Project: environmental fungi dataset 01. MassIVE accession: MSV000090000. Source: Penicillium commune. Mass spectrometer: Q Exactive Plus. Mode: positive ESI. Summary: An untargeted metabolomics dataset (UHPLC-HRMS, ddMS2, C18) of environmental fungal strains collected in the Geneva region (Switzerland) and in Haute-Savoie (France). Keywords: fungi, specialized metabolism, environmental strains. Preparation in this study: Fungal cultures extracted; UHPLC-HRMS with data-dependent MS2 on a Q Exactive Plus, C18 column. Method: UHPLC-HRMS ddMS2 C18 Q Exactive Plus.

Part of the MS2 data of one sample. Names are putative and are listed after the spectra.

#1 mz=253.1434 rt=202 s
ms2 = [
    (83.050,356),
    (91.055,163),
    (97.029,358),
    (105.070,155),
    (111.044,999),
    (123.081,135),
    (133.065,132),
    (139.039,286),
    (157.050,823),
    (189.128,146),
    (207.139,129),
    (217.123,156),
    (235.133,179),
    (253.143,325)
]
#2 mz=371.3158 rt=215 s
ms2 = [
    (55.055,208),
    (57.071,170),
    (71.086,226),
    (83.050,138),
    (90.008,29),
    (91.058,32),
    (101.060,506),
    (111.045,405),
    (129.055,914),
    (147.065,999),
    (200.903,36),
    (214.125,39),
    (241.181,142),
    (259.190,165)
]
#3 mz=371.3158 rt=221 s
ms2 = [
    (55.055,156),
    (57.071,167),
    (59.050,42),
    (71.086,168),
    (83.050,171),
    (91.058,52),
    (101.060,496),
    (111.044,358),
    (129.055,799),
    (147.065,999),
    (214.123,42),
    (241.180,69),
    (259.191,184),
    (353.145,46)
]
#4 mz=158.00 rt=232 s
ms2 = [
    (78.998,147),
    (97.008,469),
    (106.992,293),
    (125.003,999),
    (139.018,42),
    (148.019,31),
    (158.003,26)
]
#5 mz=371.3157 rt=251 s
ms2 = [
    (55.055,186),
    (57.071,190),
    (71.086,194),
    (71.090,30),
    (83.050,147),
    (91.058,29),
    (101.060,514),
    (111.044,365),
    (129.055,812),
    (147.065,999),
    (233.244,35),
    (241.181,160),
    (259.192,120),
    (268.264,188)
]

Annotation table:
1 (253.1434): Level 3: C14H20O4 | [M+H]+ | Frequentin or isomer | CCCC=CC=CC1CC(=O)C(O)C(O)C1C=O Alternative with the same formula: CCCC=CC=CC1CC(O)C(O)C(=O)C1C=O.
Peaks: 253.143: C14H21O4+ precursor; 217.123: C14H17O2+; 207.139: C13H19O2+; 189.128: C13H17O+; 157.050: C7H9O4+; 139.039: C7H7O3+; 133.065: C9H9O+; 111.044: C6H7O2+; 105.070: C8H9+; 97.029: C5H5O2+; 83.050: C5H7O+
2 (371.3158): Putatively Di(2-ethylhexyl) adipate (C22H42O4, [M+H]+): CCCCC(CC)COC(=O)CCCCC(=O)OCC(CC)CCCC. Class: Fatty Acyls.
Peaks: 259.190: C14H27O4+ from *OC(=O)CCCCC(=O)OCC(CC)CCCC; 241.181: C14H25O3+ from *C(=O)CCCCC(=O)OCC(CC)CCCC; 147.065: C6H11O4+; 129.055: C6H9O3+; 111.045: C6H7O2+; 101.060: C5H9O2+; 83.050: C5H7O+; 71.086: C5H11+; 57.071: C4H9+ from *CCCC; 55.055: C4H7+
3 (371.3158): [M+H]+, C22H42O4, CCCCC(CC)COC(=O)CCCCC(=O)OCC(CC)CCCC, Di(2-ethylhexyl) adipate [level 2] Stereochemistry is not determined. Class: Fatty Acyls.
Peaks: 259.191: C14H27O4+ from *OC(=O)CCCCC(=O)OCC(CC)CCCC; 241.180: C14H25O3+ from *C(=O)CCCCC(=O)OCC(CC)CCCC; 147.065: C6H11O4+; 129.055: C6H9O3+; 111.044: C6H7O2+; 101.060: C5H9O2+; 83.050: C5H7O+; 71.086: C5H11+; 59.050: C3H7O+; 57.071: C4H9+ from *CCCC; 55.055: C4H7+
4 (158.0000): No confident match or formula.
5 (371.3157): Putatively Di(2-ethylhexyl) adipate (C22H42O4, [M+H]+): CCCCC(CC)COC(=O)CCCCC(=O)OCC(CC)CCCC. Belongs to Lipids and lipid-like molecules > Fatty Acyls.
Peaks: 259.192: C14H27O4+ from *OC(=O)CCCCC(=O)OCC(CC)CCCC; 241.181: C14H25O3+ from *C(=O)CCCCC(=O)OCC(CC)CCCC; 147.065: C6H11O4+; 129.055: C6H9O3+; 111.044: C6H7O2+; 101.060: C5H9O2+; 83.050: C5H7O+; 71.086: C5H11+; 57.071: C4H9+ from *CCCC; 55.055: C4H7+
